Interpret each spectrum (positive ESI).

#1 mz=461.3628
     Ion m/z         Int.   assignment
      69.070          223      C5H9+
      81.070          314      C6H9+
      95.086          253     C7H11+
     107.086          141     C8H11+
     109.101          170     C8H13+
     149.096          163   C10H13O+
     151.076          381   C9H11O2+
     165.091          999  C10H13O2+
     191.107          241  C12H15O2+
     205.123          173  C13H17O2+
The ion is C29H49O4+. Likely class: Prenol lipids. tR 327 s.

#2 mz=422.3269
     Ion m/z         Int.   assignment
     109.101          177     C8H13+
     145.102          383    C11H13+
     149.133          203    C11H17+
     309.258          999 C23H33+ (C2H11NO4 lost)
     310.262          207
     337.253          223 C24H33O+ (CH11NO3 lost)
     355.264          558 C24H35O2+ (CH9NO2 lost)
     369.278          197 C25H37O2+ (2 H2O + NH3 lost)
     373.274          675 C24H37O3+ (CH7NO lost)
     405.300          488 C25H41O4+ (NH3 lost)
methyl (3alpha)-3-hydroxy-12-oxocholan-24-oate, COC(=O)CCC(C)C1CCC2C3CCC4CC(O)CCC4(C)C3CC(=O)C12C or a close isomer (C25H40O4, [M+NH4]+). Likely class: Steroids and steroid derivatives. tR 328 s.
Candidates for C25H40O4 [M+NH4]+, with the chance of each: methyl (3alpha)-3-hydroxy-12-oxocholan-24-oate, COC(=O)CCC(C)C1CCC2C3CCC4CC(O)CCC4(C)C3CC(=O)C12C, p=0.35; COC1CCC2(C)C(CCC3C2CC(=O)C2(C)C(C(C)CCC(=O)O)CCC32)C1, p=0.09; COC(=O)CCC(C)C1CCC2C3CCC4CCCCC4(C)C3C(O)C(=O)C12C, p=0.03; something else, p=0.53

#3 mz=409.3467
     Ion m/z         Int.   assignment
      81.070          508      C6H9+
      95.086          832     C7H11+
     109.101          808     C8H13+
     121.102          470     C9H13+
     177.164          522    C13H21+
     189.164          536    C14H21+
     201.164          541    C15H21+
     203.180          475    C15H23+
     215.180          552 C16H23+ (C13H22O lost)
     409.348          999 C29H45O+ (precursor)
The ion is C29H45O+. tR 328 s.

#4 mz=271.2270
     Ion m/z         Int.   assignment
      69.070          642      C5H9+
      81.070          676 C6H9+ (C10H22O3 lost)
      85.101          999 C6H13+ (C10H18O3 lost)
      95.086          940 C7H11+ (C9H20O3 lost)
      97.101          486 C7H13+ (C9H18O3 lost)
     107.086          540 C8H11+ (C8H20O3 lost)
     109.101          716 C8H13+ (C8H18O3 lost)
     113.096          750 C7H13O+ (C9H18O2 lost)
     121.101          504 C9H13+ (C7H18O3 lost)
     271.227          648 C16H31O3+ (precursor)
C16H31O3+; most likely C16H30O3 as [M+H]+. No structure assigned. Likely class: Fatty Acyls. tR 330 s.
Candidates for C16H30O3 [M+H]+, with the chance of each: 10-keto palmitic acid, CCCCCCC(=O)CCCCCCCCC(=O)O, p=0.30; something else, p=0.70

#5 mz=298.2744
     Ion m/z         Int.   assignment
      57.070          919      C4H9+
      69.070          689      C5H9+
      71.086          963     C5H11+
      81.070          999      C6H9+
      83.086          740     C6H11+
      95.086          595     C7H11+
      97.101          779     C7H13+
     123.117          507 C9H15+ (C9H21NO2 lost)
     141.128          829 C9H17O+ (C9H19NO lost)
     298.274          523 C18H36NO2+ (precursor)
The ion is C18H36NO2+. Likely class: Fatty Acyls. tR 336 s.

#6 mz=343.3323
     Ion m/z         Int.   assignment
      81.070          212      C6H9+
      83.086          157     C6H11+
      95.086          160     C7H11+
      97.101          191     C7H13+
     105.034          681
     141.128          130    C9H17O+
     163.076          999
     298.274          664 C18H36NO2+ (C2H7N lost)
     299.258          427
     299.278          197
Best formula C20H42N2O2 as [M+H]+; not identified further. tR 336 s.

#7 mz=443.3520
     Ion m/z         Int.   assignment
      69.070          121      C5H9+
      81.070          154      C6H9+
      83.086           79     C6H11+
      95.086          151     C7H11+
     109.102          116     C8H13+
     149.097           89   C10H13O+
     151.076           61   C9H11O2+
     165.091          999  C10H13O2+
     166.095          106
     205.123          107  C13H17O2+
The ion is C29H47O3+. Likely class: Prenol lipids. tR 337 s.

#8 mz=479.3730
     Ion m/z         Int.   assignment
      57.070           85      C4H9+
      69.070          100      C5H9+
      81.070          167      C6H9+
      95.086          152     C7H11+
     109.101          125     C8H13+
     149.096           93   C10H13O+
     165.091          999  C10H13O2+
     166.095          105
     205.123          129  C13H17O2+
     343.223          111
C29H51O5+; most likely C29H50O5 as [M+H]+. No structure assigned. Likely class: Prenol lipids. tR 337 s.
Candidates for C29H50O5 [M+H]+, with the chance of each: Cc1c(C)c2c(c(C)c1O)CCC(C)(CCCC(C)CCCC(C)(O)CCC(O)C(C)(C)O)O2, p=0.30; Cc1c(C)c2c(c(C)c1O)CCC(C)(CCCC(CO)CCCC(CO)CCCC(C)CO)O2, p=0.12; CCC(O)C(O)CCC(C)(O)CCCC(C)CCCC1(C)CCc2c(C)c(O)c(C)c(C)c2O1, p=0.06; something else, p=0.52

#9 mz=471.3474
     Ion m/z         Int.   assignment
      95.086          129     C7H11+
     107.086           86     C8H11+
     121.101          109     C9H13+
     135.117          123    C10H15+
     149.096           75   C10H13O+
     175.148           81    C13H19+
     189.164          157    C14H21+
     235.169          116  C15H23O2+
     317.212           91 C20H29O3+ (C10H18O lost)
     471.347          999 C30H47O4+ (precursor)
Putatively enoxolone (C30H46O4, [M+H]+): CC1(C(=O)O)CCC2(C)CCC3(C)C(=CC(=O)C4C5(C)CCC(O)C(C)(C)C5CCC43C)C2C1 Alternative with the same formula: CC1(C(=O)O)CCC2(C)CCC3(C)C(=C2C1)CC(=O)C1C2(C)CCC(O)C(C)(C)C2CCC13C. Class: Prenol lipids. tR 338 s.

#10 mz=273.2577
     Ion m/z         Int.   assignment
      81.070          999 C6H9+ (C14H24 lost)
      95.086          809 C7H11+ (C13H22 lost)
     107.086          661 C8H11+ (C12H22 lost)
     109.101          759 C8H13+ (C12H20 lost)
     123.117          460 C9H15+ (C11H18 lost)
     135.117          618 C10H15+ (C10H18 lost)
     149.133          754 C11H17+ (C9H16 lost)
     163.148          682 C12H19+ (C8H14 lost)
     177.164          492 C13H21+ (C7H12 lost)
     273.258          880 C20H33+ (precursor)
The ion is C20H33+. tR 338 s.

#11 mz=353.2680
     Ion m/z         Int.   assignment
      71.086          436     C5H11+
      81.070          348      C6H9+
      95.086          439     C7H11+
      99.081          289    C6H11O+
     165.128          718 C11H17O+ (C10H20O3 lost)
     289.253          255 C20H33O+ (CH2O2 + H2O lost)
     317.248          999 C21H33O2+ (2 H2O lost)
     335.258          973 C21H35O3+ (H2O lost)
     336.262          395
     353.267          285 C21H37O4+ (precursor)
C21H37O4+; most likely C21H36O4 as [M+H]+. No structure assigned. tR 343 s.

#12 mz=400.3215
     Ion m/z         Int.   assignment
      72.081          999    C4H10N+
      81.070          319      C6H9+
      95.086          419     C7H11+
     109.101          256     C8H13+
     118.086          898  C5H12NO2+
     121.101          256     C9H13+
     135.117          403    C10H15+
     149.133          340    C11H17+
     323.274          207 C24H35+ (C2H7NO2 lost)
     359.295          468 C24H39O2+ (C2H3N lost)
Tentative composition C26H42NO2+. tR 345 s.

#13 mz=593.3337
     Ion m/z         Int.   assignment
     126.092           14
     180.102          580 C10H14NO2+
     181.105           66
     273.160           32
     301.155          999 C17H21N2O3+
     302.158          207
     303.159           12
     305.186           30
The ion is C33H45N4O6+. Likely class: Tetrapyrroles and derivatives. tR 346 s.

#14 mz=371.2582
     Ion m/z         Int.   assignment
      81.070          382      C6H9+
      95.086          142     C7H11+
     107.086           86     C8H11+
     109.101          120     C8H13+
     121.101           76     C9H13+
     133.102           72    C10H13+
     135.117          111    C10H15+
     147.117           73    C11H15+
     235.169           91 C15H23O2+ (C9H12O lost)
     371.258          999 C24H35O3+ (precursor)
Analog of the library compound (CC(=CCCC(C)C1CCC2(C)C3=CCC4C(C)(C)C(=O)CCC4(C)C3CCC12C)C(=O)O); mass difference -84.0939, -C6H12. Likely C24H34O3, observed as [M+H]+. The scaffold is a hypothesis. tR 346 s.

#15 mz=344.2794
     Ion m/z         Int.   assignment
      69.070          152      C5H9+
      76.040          999   C2H6NO2+
      81.070          177      C6H9+
      90.055          228   C3H8NO2+
      95.086          168     C7H11+
      97.101          133     C7H13+
     121.101          160     C9H13+
     202.084          265
     326.269          235 C19H36NO3+ (H2O lost)
     326.306          182
The ion is C19H38NO4+. Likely class: Carboxylic acids and derivatives. tR 346 s.

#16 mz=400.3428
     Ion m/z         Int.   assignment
      72.081          999    C4H10N+
      81.070          100      C6H9+
      95.086          162     C7H11+
     109.101          102     C8H13+
     118.086          932  C5H12NO2+
     121.101          100     C9H13+
     123.044          110    C7H7O2+
     149.133           96    C11H17+
     359.295          121
     382.332          112 C23H44NO3+ (H2O lost)
The ion is C23H46NO4+. Likely class: Carboxylic acids and derivatives. tR 347 s.

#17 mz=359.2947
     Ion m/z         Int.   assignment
      81.070          786      C6H9+
      95.086          999     C7H11+
     107.086          372     C8H11+
     109.101          623     C8H13+
     121.101          607     C9H13+
     135.117          985    C10H15+
     149.133          883    C11H17+
     163.148          491 C12H19+ (C12H20O2 lost)
     195.139          420 C12H19O2+ (C12H20 lost)
     359.295          964 C24H39O2+ (precursor)
The ion is C24H39O2+. Likely class: Steroids and steroid derivatives. tR 348 s.

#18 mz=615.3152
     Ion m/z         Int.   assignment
     148.074          182 C7H11NNaO+
     202.084          999 C10H13NNaO2+
     203.088          192
     313.153          212 C16H22N2NaO3+
     314.156          272
     315.169          599 C16H24N2NaO3+
     316.172           93
     325.153           91 C17H22N2NaO3+
     326.156          132
     327.168          241 C17H24N2NaO3+
C33H44N4NaO6+; most likely C33H44N4O6 as [M+Na]+. No structure assigned. Likely class: Tetrapyrroles and derivatives. tR 348 s.
Candidates for C33H44N4O6 [M+Na]+, with the chance of each: C=CC1=C(C)C(Cc2[nH]c(CC3=C(CCC(=O)O)C(C)C(=CC4NC(=O)C(C)C4CC)N3)c(CCC(=O)O)c2C)NC1=O, p=0.14; something else, p=0.86

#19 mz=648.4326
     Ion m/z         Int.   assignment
      57.070          157      C4H9+
      71.086          285     C5H11+
      87.044          570    C4H7O2+
      89.060          204    C4H9O2+
     103.039          999    C4H7O3+
     131.071          131   C6H11O3+
     147.066          223   C6H11O4+
     147.081          113   C10H11O+
     165.092          114  C10H13O2+
     175.097          111   C8H15O4+
C33H62NO11+; most likely C33H58O11 as [M+NH4]+. No structure assigned. tR 350 s.
Candidates for C33H58O11 [M+NH4]+, with the chance of each: CCCCCCCCCc1ccc(OCCOCCOCCOCCOCCOCCOCCOCCOCC(=O)O)cc1 (in silico), p=0.11; CCC(C)CCC(CC)c1ccc(OCCOCCOCCOCCOCCOCCOCCOCCOCC(=O)O)cc1, p=0.05; something else, p=0.84

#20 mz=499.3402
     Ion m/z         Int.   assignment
      69.070           45      C5H9+
      81.070           61      C6H9+
      95.086           69     C7H11+
     105.070           33      C8H9+
     133.102           36    C10H13+
     335.257          112 C19H36NaO3+ (C10H12O2 lost)
     336.260           55
     481.329          186 C29H46NaO4+ (H2O lost)
     482.333           67
     499.340          999 C29H48NaO5+ (precursor)
C29H48NaO5+; most likely C29H48O5 as [M+Na]+. No structure assigned. tR 351 s.
Candidates for C29H48O5 [M+Na]+, with the chance of each: CC1=C(C)C(=O)C(CCC(C)(O)CCCC(C)CCCC(C)CCCC(C)C(=O)O)=C(C)C1=O, p=0.18; Cc1c(C)c2c(c(C)c1O)CCC(C)(CCCC(C)CCCC(C)(O)CCCC(C)C(=O)O)O2 (in silico), p=0.05; something else, p=0.77

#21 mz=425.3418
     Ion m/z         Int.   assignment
      81.070          155      C6H9+
      95.086          149     C7H11+
     109.101          140     C8H13+
     133.102           81    C10H13+
     135.117           79    C10H15+
     151.076          218   C9H11O2+
     165.091          999  C10H13O2+
     189.164          100    C14H21+
     191.107          116  C12H15O2+
     205.123          150  C13H17O2+
C29H45O2+; most likely C29H44O2 as [M+H]+. No structure assigned. Likely class: Prenol lipids. tR 353 s.
Candidates, with the chance of each: alpha-Tocotrienol, CC(C)=CCCC(C)=CCCC(C)=CCCC1(C)CCc2c(C)c(O)c(C)c(C)c2O1 as [M+H]+, p=0.50; C=C(CCC=C(C)CCC=C(C)CCC=C(C)C)CCc1c(C)c(O)c(C)c(C)c1O as [M+H]+, p=0.07; CC(C)=CCCC(C)=CCCC(C)=CCCC(C)(O)CCc1c(C)c(O)c(C)c(C)c1O as [M+H-H2O]+, p=0.05; C=CC(=C(C)CCC=C(C)CCCC(C)C)C1(C)CCc2c(C)c(O)c(C)c(C)c2O1 as [M+H]+, p=0.04; CC(C)=CCCC(C)=CCCC(C)=CCCC(C)(O)CCc1c(C)c(C)c(O)c(O)c1C as [M+H-H2O]+, p=0.04; something else, p=0.30

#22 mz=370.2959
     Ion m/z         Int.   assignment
      57.070          241      C4H9+
      62.061          163
      71.086          558     C5H11+
      81.070          173      C6H9+
      85.101          318     C6H13+
      89.060          383
     121.065          872     C8H9O+
     133.086          270
     165.091          650  C10H13O2+
     227.128          999 C12H19O4+ (C9H21N lost)
The ion is C21H40NO4+. Likely class: Phenol ethers. tR 354 s.

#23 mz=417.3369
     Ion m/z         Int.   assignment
      69.070           68      C5H9+
      81.070           64      C6H9+
      95.086           70     C7H11+
     137.060          999    C8H9O2+
     138.064           69
     163.076           73  C10H11O2+
     165.091           65  C10H13O2+
     177.091          120  C11H13O2+
     207.102          120  C12H15O3+
     417.337          170 C27H45O3+ (precursor)
The ion is C27H45O3+. tR 354 s.

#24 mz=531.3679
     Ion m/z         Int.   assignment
      81.070          125      C6H9+
      95.086          106     C7H11+
     105.070           80      C8H9+
     133.101           72    C10H13+
     137.097           77    C9H13O+
     147.117          106    C11H15+
     182.199           72
     498.370           74
     513.357          134 C32H49O5+ (H2O lost)
     531.367          999 C32H51O6+ (precursor)
Tentative composition C32H51O6+. tR 354 s.

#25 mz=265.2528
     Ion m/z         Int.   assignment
      69.070          542 C5H9+ (C13H24O lost)
      81.070          472 C6H9+ (C12H24O lost)
      83.086          533 C6H11+ (C12H22O lost)
      95.086          593 C7H11+ (C11H22O lost)
      97.101          457 C7H13+ (C11H20O lost)
     109.101          364 C8H13+ (C10H20O lost)
     121.101          404 C9H13+ (C9H20O lost)
     135.117          381 C10H15+ (C8H18O lost)
     247.242          504 C18H31+ (H2O lost)
     265.253          999 C18H33O+ (precursor)
The ion is C18H33O+. Likely class: Fatty Acyls. tR 355 s.

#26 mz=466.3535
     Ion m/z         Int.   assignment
      81.070          110      C6H9+
      89.060          491
      95.086           91     C7H11+
     133.086          297
     135.117           89    C10H15+
     177.112           93
     283.175          275
     339.269          119 C24H35O+ (C3H13NO4 lost)
     357.279          999 C24H37O2+ (C3H11NO3 lost)
     358.283          283
C27H48NO5+; most likely C27H44O5 as [M+NH4]+. No structure assigned. Likely class: Steroids and steroid derivatives. tR 357 s.

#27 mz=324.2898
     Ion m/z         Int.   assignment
      57.070          999      C4H9+
      69.070          761      C5H9+
      71.086          962     C5H11+
      81.070          619      C6H9+
      83.086          771     C6H11+
      95.086          580     C7H11+
      97.101          659     C7H13+
     135.117          588 C10H15+ (C10H23NO2 lost)
     247.242          849 C18H31+ (C2H7NO2 lost)
     265.253          890 C18H33O+ (C2H5NO lost)
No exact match. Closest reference: FA 18:1 amide ([M+H]+ 282.2791), shifted by +42.0106 (+C2H2O). Ion C20H38NO2+, neutral C20H37NO2. The scaffold is a hypothesis. tR 357 s.

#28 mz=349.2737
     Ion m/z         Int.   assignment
      69.070           51      C5H9+
      81.070           62      C6H9+
      95.086          123     C7H11+
     109.102           75     C8H13+
     121.102           63     C9H13+
     123.081          309    C8H11O+
     179.143          341 C12H19O+ (C10H18O2 lost)
     293.211          264 C18H29O3+ (C4H8 lost)
     331.264           52 C22H35O2+ (H2O lost)
     349.274          999 C22H37O3+ (precursor)
The ion is C22H37O3+. tR 358 s.

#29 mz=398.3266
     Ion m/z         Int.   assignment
      57.070          166      C4H9+
      69.070          129      C5H9+
      71.086          152     C5H11+
      72.081          999    C4H10N+
      86.097          170    C5H12N+
      95.086          153     C7H11+
     109.101          142     C8H13+
     118.087          600  C5H12NO2+
     132.102          153  C6H14NO2+
     352.321          150 C22H42NO2+ (CH2O2 lost)
The ion is C23H44NO4+. Likely class: Carboxylic acids and derivatives. tR 358 s.

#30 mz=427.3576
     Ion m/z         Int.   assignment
      69.070           28
      81.070           47      C6H9+
      83.086           20
      95.086           47     C7H11+
     109.101           38
     123.117           22
     137.133           23
     165.091          999  C10H13O2+
     166.095          104
     205.123          105  C13H17O2+
The ion is C29H47O2+. Likely class: Prenol lipids. tR 363 s.

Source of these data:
Species: Homo sapiens
Acquired on: Q Exactive
Preparation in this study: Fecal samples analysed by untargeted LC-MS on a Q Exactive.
Material: feces
Clinical group: inflammatory bowel disease
Study: IBD Stool Samples Metabolomics
